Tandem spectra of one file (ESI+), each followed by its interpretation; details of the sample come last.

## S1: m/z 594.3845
58.0653 29 C3H8N+
70.0651 11
86.0599 15 C4H8NO+
100.1119 32 C6H14N+
114.0548 50 C5H8NO2+
143.0813 30 C6H11N2O2+
157.0968 5 C7H13N2O2+
161.0917 7 C6H13N2O3+
166.1225 7
183.1486 4
184.1328 7
194.1172 100 C11H16NO2+
195.1207 6
212.1276 6 C11H18NO3+
213.1596 10
224.1639 4
241.1542 11
257.1491 26 C12H21N2O4+
269.1489 8
279.2059 5 C16H27N2O2+
297.1803 3
326.2066 29 C16H28N3O4+
327.2103 3
354.2013 17
354.2393 4
355.2034 2
368.2556 3
439.2904 80 C22H39N4O5+ (loss of C8H13NO2)
440.2932 10
453.3057 7 C23H41N4O5+ (loss of C7H11NO2)
467.2851 60 C23H39N4O6+ (loss of C7H13NO)
468.2879 9
481.2994 7
553.2770 3
566.3887 7
594.3846 50 C30H52N5O7+ (precursor)
What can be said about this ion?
Level 3: related to the [M+H]+ ion of cyclo[N(Me)Ala-bAla-D-OLeu-Pro-Ile-N(Me)Ile], CCC(C)C1NC(=O)C2CCCN2C(=O)C(CC(C)C)OC(=O)CCNC(=O)C(C)N(C)C(=O)C(C(C)CC)N(C)C1=O, with -CH2 (-14.0157 Da). Ion C30H52N5O7+, neutral C30H51N5O7. The link is tentative. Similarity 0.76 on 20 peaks. Observed at 5.8 min.

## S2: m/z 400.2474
55.0545 6
67.0542 9
79.0541 8 C6H7+
81.0698 19 C6H9+
84.0443 13 C4H6NO+
93.0697 12 C7H9+
95.0853 14 C7H11+
105.0697 23 C8H9+
107.0854 22 C8H11+
109.1010 13 C8H13+
119.0854 10 C9H11+
121.1009 10 C9H13+
131.0851 8 C10H11+
133.1010 11 C10H13+
135.1167 7
144.0652 7
145.1009 34 C11H13+
147.1167 9 C11H15+
152.0336 7 C7H6NO3+
152.0705 7 C8H10NO2+
159.1167 16 C12H15+
161.1322 9 C12H17+
163.1481 8 C12H19+
173.1324 10 C13H17+
177.0880 22
178.0860 14 C10H12NO2+
182.0804 6 C9H12NO3+
188.0551 12
196.0966 37 C10H14NO3+
201.1635 100 C15H21+ (loss of C9H13NO4)
202.1666 12
207.0990 7
229.1943 7
372.2505 7
382.2368 21 C24H32NO3+ (loss of H2O)
400.2483 41 C24H34NO4+ (precursor)
Annotation?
C24H33NO4, [M+H]+: Altersetin or an isomer (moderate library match). CC=CC=CC1C=CC2CC(C)CCC2C1(C)C(O)=C1C(=O)C(C(C)O)N=C1O Alternative with the same formula: CC=CC=CC1C=CC2CC(C)CCC2C1(C)C(=O)c1c(O)[nH]c(C(C)O)c1O. (Organoheterocyclic compounds > Pyrrolines). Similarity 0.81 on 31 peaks. Observed at 5.8 min.

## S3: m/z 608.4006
58.0653 21 C3H8N+
69.0698 3
70.0651 5 C4H8N+
86.0599 12 C4H8NO+
100.0392 2
100.1119 18 C6H14N+
114.0548 53 C5H8NO2+
126.1275 3
157.0969 37 C7H13N2O2+
166.1224 4 C10H16NO+
175.1075 14 C7H15N2O3+
182.1174 5 C10H16NO2+
184.1329 4 C10H18NO2+
186.1122 4
194.1173 100 C11H16NO2+
195.1209 6
212.1278 11 C11H18NO3+
213.1594 16 C11H21N2O2+
224.1641 6 C13H22NO2+
225.1595 2
255.1700 6 C13H23N2O3+
271.1649 15 C13H23N2O4+
279.2057 4
283.1650 5 C14H23N2O4+
340.2224 12 C17H30N3O4+
368.2153 3
368.2536 14 C19H34N3O4+
369.2582 2
396.2491 3
453.3063 81 C23H41N4O5+ (loss of C8H13NO2)
454.3094 11
481.3011 73 C24H41N4O6+ (loss of C7H13NO)
482.3044 12
564.4104 3
580.4048 3
608.4008 53 C31H54N5O7+ (precursor)
What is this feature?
Likely formula C31H53N5O7 ([M+H]+, ion C31H54N5O7+). Likely class: Peptidomimetics. Estimated probability 1.00. Observed at 5.9 min.
Candidates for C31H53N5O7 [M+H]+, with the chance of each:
CCC(C)C1NC(=O)C2CCCN2C(=O)C(C(C)CC)OC(=O)CCNC(=O)C(C)N(C)C(=O)C(C(C)CC)N(C)C1=O (0.07)
CCC(C)C1N=C(O)C2CCCN2C(=O)C(CC(C)C)OC(=O)CCN=C(O)C(C)N(C)C(=O)C(C(C)CC)N(C)C1=O (0.06)
something else (0.87)

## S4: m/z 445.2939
67.0543 5 C5H7+
69.0699 14 C5H9+
81.0698 6 C6H9+
85.0647 13 C5H9O+
95.0854 5 C7H11+
97.0646 6 C6H9O+
99.0438 5 C5H7O2+
107.0854 7 C8H11+
109.1010 7 C8H13+
113.0596 11 C6H9O2+
115.0753 7 C6H11O2+
119.0854 10 C9H11+
121.1010 5 C9H13+
133.1010 5 C10H13+
143.0855 11 C11H11+
147.1168 5 C11H15+
161.0957 6 C11H13O+
171.1164 6 C13H15+
185.1319 5 C14H17+
191.1065 10 C12H15O2+
225.1635 7 C17H21+
249.1633 6
267.1740 18 C19H23O+ (loss of C8H18O4)
283.1689 8 C19H23O2+ (loss of C8H18O3)
285.1844 100 C19H25O2+ (loss of C8H16O3)
286.1881 12
303.1942 9 C19H27O3+ (loss of C8H14O2)
313.2159 9 C21H29O2+ (loss of C6H12O3)
369.2411 10 C24H33O3+ (loss of C3H8O2)
391.2621 9 C27H35O2+ (loss of 3 H2O)
409.2727 33 C27H37O3+ (loss of 2 H2O)
410.2757 6
426.3254 8
427.2833 52 C27H39O4+ (loss of H2O)
428.2867 9
445.2928 30 C27H41O5+ (precursor)
Which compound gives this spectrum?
The ion is C27H41O5+. Likely class: Steroids and steroid derivatives. Estimated probability 1.00. Observed at 5.9 min.

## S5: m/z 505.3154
67.0543 6 C5H7+
81.0698 10 C6H9+
85.0647 16 C5H9O+
95.0492 6 C6H7O+
95.0854 10 C7H11+
107.0854 14 C8H11+
113.0596 12 C6H9O2+
119.0854 6 C9H11+
133.1011 5 C10H13+
143.0854 12 C11H11+
145.1011 7 C11H13+
157.1008 7 C12H13+
161.0959 23 C11H13O+
169.1007 5 C13H13+
171.1164 12 C13H15+
173.0960 19 C12H13O+
183.1164 6 C14H15+
185.0963 5 C13H13O+
185.1320 11 C14H17+
187.1116 8 C13H15O+
191.1065 65 C12H15O2+
203.1064 12 C13H15O2+
211.1114 6 C15H15O+
223.1481 7 C17H19+
225.1635 48 C17H21+
229.1221 11 C15H17O2+
249.1635 28 C19H21+
267.1740 52 C19H23O+
268.1783 6
285.1845 100 C19H25O2+
286.1888 12
345.2056 15 C21H29O4+ (loss of C8H16O3)
429.2629 15 C26H37O5+ (loss of C3H8O2)
487.3042 44 C29H43O6+ (loss of H2O)
488.3083 8
505.3213 24 C29H45O7+ (precursor)
Annotation?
The ion is C29H45O7+. Estimated probability 0.99. Observed at 5.9 min.

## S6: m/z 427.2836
69.0699 78 C5H9+
73.0646 12 C4H9O+
81.0698 11 C6H9+
85.0646 19 C5H9O+
95.0854 12 C7H11+
97.0647 24 C6H9O+
107.0852 10 C8H11+
109.1010 15 C8H13+
113.0596 10 C6H9O2+
115.0752 35 C6H11O2+
121.0645 9 C8H9O+
125.0960 10 C8H13O+
143.0853 17 C11H11+
161.0956 9 C11H13O+
161.1322 10 C12H17+
171.1165 14 C13H15+
185.1320 15 C14H17+
191.1062 16 C12H15O2+
195.1013 9 C11H15O3+
223.1479 15 C17H19+
225.1633 11 C17H21+
243.1374 9 C16H19O2+ (loss of C11H20O2)
243.1738 20 C17H23O+ (loss of C10H16O3)
245.1535 11 C16H21O2+ (loss of C11H18O2)
249.1631 10 C19H21+ (loss of C8H18O4)
265.1588 13 C19H21O+ (loss of C8H18O3)
267.1739 31 C19H23O+ (loss of C8H16O3)
283.1689 72 C19H23O2+ (loss of C8H16O2)
284.1722 10
285.1845 65 C19H25O2+ (loss of C8H14O2)
295.2050 13 C21H27O+ (loss of C6H12O3)
313.2156 35 C21H29O2+ (loss of C6H10O2)
391.2625 17 C27H35O2+ (loss of 2 H2O)
409.2729 60 C27H37O3+ (loss of H2O)
410.2757 11
427.2835 100 C27H39O4+ (precursor)
Identity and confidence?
The ion is C27H39O4+. Estimated probability 0.99. Observed at 5.9 min.

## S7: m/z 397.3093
67.0543 7 C5H7+
69.0699 20 C5H9+
81.0698 11 C6H9+
93.0698 5 C7H9+
95.0491 13 C6H7O+
95.0854 5 C7H11+
97.0648 5 C6H9O+
99.0804 5 C6H11O+
105.0698 6 C8H9+
107.0855 7 C8H11+
109.1011 16 C8H13+
115.0752 4 C6H11O2+
119.0854 17 C9H11+
121.1010 7 C9H13+
125.0960 4 C8H13O+
131.0852 4 C10H11+
133.1010 10 C10H13+
135.1166 7 C10H15+
143.0854 6 C11H11+
145.1010 13 C11H13+
147.1167 28 C11H15+
149.1324 8 C11H17+
157.1010 15 C12H13+
159.1167 12 C12H15+
161.1323 14 C12H17+
171.1167 7 C13H15+
173.1324 6 C13H17+
210.1126 7
215.1791 6 C16H23+ (loss of C11H18O2)
229.1950 4 C17H25+ (loss of C10H16O2)
253.1948 100 C19H25+ (loss of C8H16O2)
254.1982 12
283.2418 11 C21H31+ (loss of C6H10O2)
370.2374 5
379.2986 12 C27H39O+ (loss of H2O)
397.3094 60 C27H41O2+ (precursor)
What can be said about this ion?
The ion is C27H41O2+. Estimated probability 1.00. Observed at 5.9 min.

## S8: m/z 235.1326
57.0700 3 C4H9+ (loss of C10H10O3)
81.0698 5 C6H9+ (loss of C8H10O3)
95.0855 4 C7H11+ (loss of C7H8O3)
105.0698 18 C8H9+ (loss of C6H10O3)
107.0854 4 C8H11+ (loss of C6H8O3)
119.0854 8 C9H11+ (loss of C5H8O3)
121.1009 4 C9H13+ (loss of C5H6O3)
123.0803 4 C8H11O+ (loss of C6H8O2)
131.0853 5 C10H11+ (loss of C4H8O3)
133.1011 5 C10H13+ (loss of C4H6O3)
139.0387 8 C7H7O3+ (loss of C7H12)
142.0772 4 C11H10+•
144.0932 4 C11H12+•
147.0804 4 C10H11O+ (loss of C4H8O2)
147.1164 8 C11H15+ (loss of C3H4O3)
157.1010 11 C12H13+ (loss of C2H6O3)
159.1166 16 C12H15+ (loss of C2H4O3)
161.0959 6 C11H13O+ (loss of C3H6O2)
161.1322 39 C12H17+ (loss of C2H2O3)
175.0754 5 C11H11O2+ (loss of C3H8O)
175.1115 14 C12H15O+ (loss of C2H4O2)
176.1195 5 C12H16O+•
179.1065 7 C11H15O2+ (loss of C3H4O)
185.0959 10 C13H13O+ (loss of CH6O2)
189.0907 4 C12H13O2+ (loss of C2H6O)
189.1271 11 C13H17O+ (loss of CH2O2)
189.1633 3
191.0699 7 C11H11O3+ (loss of C3H8)
191.1430 5 C13H19O+ (loss of CO2)
193.1220 7 C12H17O2+ (loss of C2H2O)
203.1064 9 C13H15O2+ (loss of CH4O)
207.1380 4 C13H19O2+ (loss of CO)
217.0855 13
217.1207 3
217.1582 5
235.1326 100 C14H19O3+ (precursor)
Identity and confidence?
The ion is C14H19O3+. Likely class: Pyrans. Estimated probability 1.00. Observed at 5.9 min.

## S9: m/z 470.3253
67.0543 6 C5H7+
69.0700 3 C5H9+
81.0698 6 C6H9+
93.0699 3 C7H9+
95.0854 6 C7H11+
99.0801 4 C6H11O+
107.0856 4 C8H11+
109.1011 26 C8H13+
119.0856 4 C9H11+
121.1012 5 C9H13+
123.0802 3
123.1166 3
128.0705 3
133.1013 4 C10H13+
135.1167 3
145.1011 3 C11H13+
147.1168 3 C11H15+
157.1012 3 C12H13+
159.1164 5 C12H15+
161.0955 4 C11H13O+
177.1149 3
201.1638 6 C15H21+
213.1642 3
216.1026 3
218.1172 12 C13H16NO2+
236.1483 5
248.1291 3
250.1436 4 C14H20NO3+
311.1859 5
363.2680 3
420.2888 34 C28H38NO2+ (loss of CH6O2)
421.2907 5
424.2333 8
452.3153 73 C29H42NO3+ (loss of H2O)
453.3184 12
470.3272 100 C29H44NO4+ (precursor)
Identity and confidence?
Ion formula probably C29H44NO4+. Estimated probability 0.84. Observed at 6.0 min.

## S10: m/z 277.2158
55.0545 4 C4H7+
67.0543 12 C5H7+
69.0699 7 C5H9+
79.0542 13 C6H7+ (loss of C12H22O2)
81.0698 18 C6H9+ (loss of C12H20O2)
83.0854 6 C6H11+ (loss of C12H18O2)
91.0540 5 C7H7+ (loss of C11H22O2)
93.0698 28 C7H9+ (loss of C11H20O2)
95.0855 16 C7H11+ (loss of C11H18O2)
97.1012 3 C7H13+ (loss of C11H16O2)
105.0698 6 C8H9+ (loss of C10H20O2)
107.0854 21 C8H11+ (loss of C10H18O2)
109.1011 9 C8H13+ (loss of C10H16O2)
119.0854 6 C9H11+ (loss of C9H18O2)
121.1010 29 C9H13+ (loss of C9H16O2)
123.1166 4 C9H15+ (loss of C9H14O2)
131.0855 3 C10H11+ (loss of C8H18O2)
133.1011 14 C10H13+ (loss of C8H16O2)
135.1167 31 C10H15+ (loss of C8H14O2)
147.1165 8 C11H15+ (loss of C7H14O2)
149.1323 32 C11H17+ (loss of C7H12O2)
159.1166 6 C12H15+ (loss of C6H14O2)
161.1322 6 C12H17+ (loss of C6H12O2)
163.1480 9 C12H19+ (loss of C6H10O2)
165.1270 3 C11H17O+ (loss of C7H12O)
171.1166 5
173.1327 4 C13H17+ (loss of C5H12O2)
175.1476 4 C13H19+ (loss of C5H10O2)
185.1322 3
207.1376 5 C13H19O2+ (loss of C5H10)
217.1946 4 C16H25+ (loss of C2H4O2)
221.1533 5 C14H21O2+ (loss of C4H8)
235.1688 5 C15H23O2+ (loss of C3H6)
241.1949 5 C18H25+ (loss of 2 H2O)
259.2057 6 C18H27O+ (loss of H2O)
277.2158 100 C18H29O2+ (precursor)
Which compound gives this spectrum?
The ion is C18H29O2+. Estimated probability 1.00. Observed at 6.0 min.

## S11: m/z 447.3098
67.0542 13 C5H7+
85.0646 64 C5H9O+
95.0489 12 C6H7O+
95.0854 7 C7H11+
107.0852 7 C8H11+
109.1009 6 C8H13+
113.0595 67 C6H9O2+
121.1008 7 C9H13+
125.0959 7 C8H13O+
131.0701 7 C6H11O3+
133.1010 6 C10H13+
143.1064 9 C8H15O2+
145.1009 8 C11H13+
159.1165 8 C12H15+
161.1319 6 C12H17+
199.1476 8 C15H19+
211.1482 7 C16H19+
251.1790 19
267.1740 14
269.1895 100 C19H25O+ (loss of C8H18O4)
270.1931 13
281.2255 15 C21H29+ (loss of C6H14O5)
283.2045 9 C20H27O+ (loss of C7H16O4)
287.2001 15 C19H27O2+ (loss of C8H16O3)
297.2198 7
299.2361 25 C21H31O+ (loss of C6H12O4)
317.2068 14
353.2464 11 C24H33O2+ (loss of C3H10O3)
371.2572 15 C24H35O3+ (loss of C3H8O2)
375.2676 6 C27H35O+ (loss of H8O4)
393.2783 21 C27H37O2+ (loss of 3 H2O)
411.2884 40 C27H39O3+ (loss of 2 H2O)
412.2925 7
429.2986 86 C27H41O4+ (loss of H2O)
430.3020 18
447.3102 97 C27H43O5+ (precursor)
Annotation?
The ion is C27H43O5+. Likely class: Steroids and steroid derivatives. Estimated probability 1.00. Observed at 6.1 min.

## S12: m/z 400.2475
55.0544 6
67.0543 6
79.0541 9 C6H7+
81.0698 15 C6H9+
84.0443 11 C4H6NO+
93.0698 8 C7H9+
95.0854 14 C7H11+
105.0698 22 C8H9+
107.0854 21 C8H11+
109.1010 15 C8H13+
119.0854 10 C9H11+
121.1011 10 C9H13+
131.0854 8 C10H11+
133.1010 7 C10H13+
145.1010 29 C11H13+
147.1166 7 C11H15+
152.0340 7 C7H6NO3+
159.1166 13 C12H15+
163.1480 6 C12H19+
170.0445 6 C7H8NO4+
173.1323 6 C13H17+
178.0861 13 C10H12NO2+
182.0808 7 C9H12NO3+
188.0552 12
196.0966 33 C10H14NO3+
200.0919 6
201.1635 100 C15H21+ (loss of C9H13NO4)
202.1669 9
208.1327 7
226.1433 8
229.1949 8
231.2100 7
239.1786 7
332.1855 7 C19H26NO4+ (loss of C5H8)
382.2358 19 C24H32NO3+ (loss of H2O)
400.2445 36 C24H34NO4+ (precursor)
Which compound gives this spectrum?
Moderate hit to Altersetin, CC=CC=CC1C=CC2CC(C)CCC2C1(C)C(O)=C1C(=O)C(C(C)O)N=C1O; C24H33NO4 as [M+H]+. The formula is firmer than the structure. The spectrum does not separate it from CC=CC=CC1C=CC2CC(C)CCC2C1(C)C(=O)c1c(O)[nH]c(C(C)O)c1O. Class: Pyrrolines. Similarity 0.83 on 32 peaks. Observed at 6.2 min.

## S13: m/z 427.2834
81.0698 11 C6H9+
93.0698 7 C7H9+
95.0854 17 C7H11+
107.0853 14 C8H11+
109.1010 12 C8H13+
119.0853 9 C9H11+
121.1010 8 C9H13+
123.1167 5 C9H15+
133.1010 7 C10H13+
135.1166 14 C10H15+
145.1010 5 C11H13+
147.1166 7 C11H15+
149.1322 9 C11H17+
153.0544 7 C8H9O3+
157.1009 6 C12H13+
159.1165 6 C12H15+
161.1322 7 C12H17+
163.1479 10 C12H19+
173.1323 5 C13H17+
185.1322 12 C14H17+
189.1634 7 C14H21+
199.1479 5 C15H19+
201.1634 9 C15H21+
203.1791 6 C15H23+
213.1271 28 C15H17O+
215.1790 5 C16H23+
231.1375 8 C15H19O2+ (loss of C12H20O2)
321.2564 13 C24H33+ (loss of C3H6O4)
339.2676 6 C24H35O+ (loss of C3H4O3)
349.2519 90 C25H33O+ (loss of C2H6O3)
350.2552 15
367.2623 100 C25H35O2+ (loss of C2H4O2)
368.2657 18
385.2730 10 C25H37O3+ (loss of C2H2O)
409.2724 5 C27H37O3+ (loss of H2O)
427.2831 15 C27H39O4+ (precursor)
What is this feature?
The ion is C27H39O4+. Estimated probability 0.99. Observed at 6.2 min.

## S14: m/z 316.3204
57.0701 3 C4H9+
70.0651 2
71.0855 3 C5H11+
85.1011 2 C6H13+
88.0756 8
102.0913 1
106.0861 17
298.3099 2 C19H40NO+ (loss of H2O)
316.3203 100 C19H42NO2+ (precursor)
Which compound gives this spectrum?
The ion is C19H42NO2+. Estimated probability 1.00. Observed at 6.2 min.

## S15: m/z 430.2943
81.0699 7 C6H9+
95.0855 11 C7H11+
107.0854 10 C8H11+
109.1011 10 C8H13+
119.0854 10 C9H11+
121.1010 10 C9H13+
133.1010 6
135.1167 6
145.1010 7 C11H13+
147.1166 10 C11H15+
157.1010 10
159.1168 7 C12H15+
161.1324 12 C12H17+
163.1481 8 C12H19+
170.1173 30 C9H16NO2+
171.1171 6 C13H15+
182.1174 28 C10H16NO2+
196.0964 7 C10H14NO3+
213.1635 7 C16H21+
214.1072 100 C10H16NO4+
225.1637 6 C17H21+
253.1950 23
271.2054 50
316.2263 8 C20H30NO2+ (loss of C6H10O2)
340.2263 11 C22H30NO2+ (loss of C4H10O2)
350.2547 9
351.2585 36
358.2368 13 C22H32NO3+ (loss of C4H8O)
368.2653 9
369.2689 43
370.2728 9
388.2839 6 C24H38NO3+ (loss of C2H2O)
394.2735 19 C26H36NO2+ (loss of 2 H2O)
412.2840 88 C26H38NO3+ (loss of H2O)
413.2992 26
430.2936 17 C26H40NO4+ (precursor)
What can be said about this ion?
Level 3: C26H39NO4 | [M+H]+ | CCC(C)c1c(O)c(C(=O)C2C3C(C)CC(C)CC3C=CC2C2(C)OC2C)c(O)n1C or isomer. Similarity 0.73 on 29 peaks. Observed at 6.2 min.

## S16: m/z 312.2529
57.0701 15 C4H9+
67.0543 88 C5H7+
69.0699 24 C5H9+
71.0855 17 C5H11+
79.0541 23 C6H7+
81.0698 99 C6H9+
83.0854 13 C6H11+
86.0599 26
91.0541 16 C7H7+
93.0698 70 C7H9+
95.0854 45 C7H11+
97.1011 11 C7H13+
105.0698 16 C8H9+
107.0854 38 C8H11+
109.1011 34 C8H13+
119.0854 23 C9H11+ (loss of C9H23NO3)
121.1011 38 C9H13+ (loss of C9H21NO3)
123.1167 82 C9H15+ (loss of C9H19NO3)
133.1010 29 C10H13+ (loss of C8H21NO3)
135.1168 19 C10H15+ (loss of C8H19NO3)
147.1166 34 C11H15+ (loss of C7H19NO3)
149.1322 21 C11H17+ (loss of C7H17NO3)
161.1322 17 C12H17+ (loss of C6H17NO3)
163.1479 30 C12H19+ (loss of C6H15NO3)
171.1165 19 C13H15+ (loss of C5H19NO3)
175.1115 12
189.1270 13
193.1221 16
207.1377 28
217.1948 31 C16H25+ (loss of C2H9NO3)
241.1947 19 C18H25+ (loss of H9NO3)
259.2052 21 C18H27O+ (loss of 2 H2O + NH3)
277.2158 100 C18H29O2+ (loss of H2O + NH3)
293.2108 72
294.2141 32
294.2785 34
Which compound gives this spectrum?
The ion is C18H34NO3+. Estimated probability 0.98. Observed at 6.3 min.

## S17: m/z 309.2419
55.0545 27 C4H7+
57.0701 31 C4H9+
67.0543 60 C5H7+
69.0700 53 C5H9+
71.0855 23 C5H11+
79.0541 39 C6H7+
81.0698 100 C6H9+
83.0855 33 C6H11+
91.0541 29 C7H7+
93.0698 93 C7H9+
95.0854 62 C7H11+
98.0600 35
105.0698 38 C8H9+
107.0854 59 C8H11+
109.1011 37 C8H13+
119.0854 54 C9H11+ (loss of C10H22O3)
121.1010 42 C9H13+ (loss of C10H20O3)
123.1167 21 C9H15+ (loss of C10H18O3)
131.0852 24 C10H11+ (loss of C9H22O3)
133.1011 54 C10H13+ (loss of C9H20O3)
135.0805 31 C9H11O+ (loss of C10H22O2)
135.1166 32 C10H15+ (loss of C9H18O3)
147.0800 23 C10H11O+ (loss of C9H22O2)
147.1166 44 C11H15+ (loss of C8H18O3)
157.1012 22 C12H13+ (loss of C7H20O3)
161.0958 29 C11H13O+ (loss of C8H20O2)
161.1321 32 C12H17+ (loss of C7H16O3)
163.1475 22 C12H19+ (loss of C7H14O3)
171.1163 24
175.1115 27
175.1478 36 C13H19+ (loss of C6H14O3)
217.1947 71 C16H25+ (loss of C3H8O3)
241.1945 42 C18H25+ (loss of CH8O3)
259.2053 53 C18H27O+ (loss of CH6O2)
277.2156 20 C18H29O2+ (loss of CH4O)
291.2314 45 C19H31O2+ (loss of H2O)
What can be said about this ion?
The ion is C19H33O3+. Estimated probability 1.00. Observed at 6.3 min.

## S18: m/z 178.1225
58.0653 14 C3H8N+ (loss of C8H8O)
59.0733 1
81.0698 1 C6H9+ (loss of C5H7NO)
88.0213 3
91.0541 5 C7H7+ (loss of C4H9NO)
93.0697 1
95.0852 1 C7H11+ (loss of C4H5NO)
105.0696 1
107.0852 1
119.0490 27 C8H7O+ (loss of C3H9N)
119.0854 2 C9H11+ (loss of C2H5NO)
120.0523 2
121.1010 1
133.0646 1
133.1010 1 C10H13+ (loss of CH3NO)
137.0596 1
137.0962 1
138.0547 1
160.0390 1
160.0748 2
161.0594 1
161.1321 1
178.1223 100 C11H16NO+ (precursor)
What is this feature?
The ion is C11H16NO+. Estimated probability 1.00. Observed at 6.3 min.
Candidates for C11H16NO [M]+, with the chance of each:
(3-formylphenyl)methyl-trimethylazanium, C[N+](C)(C)Cc1cccc(C=O)c1 (0.17)
(2-formylphenyl)methyl-trimethylazanium, C[N+](C)(C)Cc1ccccc1C=O (0.17)
trimethyl(phenacyl)azanium, C[N+](C)(C)CC(=O)c1ccccc1 (0.16)
(4-formylphenyl)methyl-trimethylazanium, C[N+](C)(C)Cc1ccc(C=O)cc1 (0.04)
something else (0.46)

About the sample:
Sample origin: Alternaria
Acquired on: Q Exactive
Sample: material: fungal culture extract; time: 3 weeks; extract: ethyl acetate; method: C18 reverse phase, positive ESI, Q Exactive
Dataset: Chemical and Genetic Fungal Diversity
Repository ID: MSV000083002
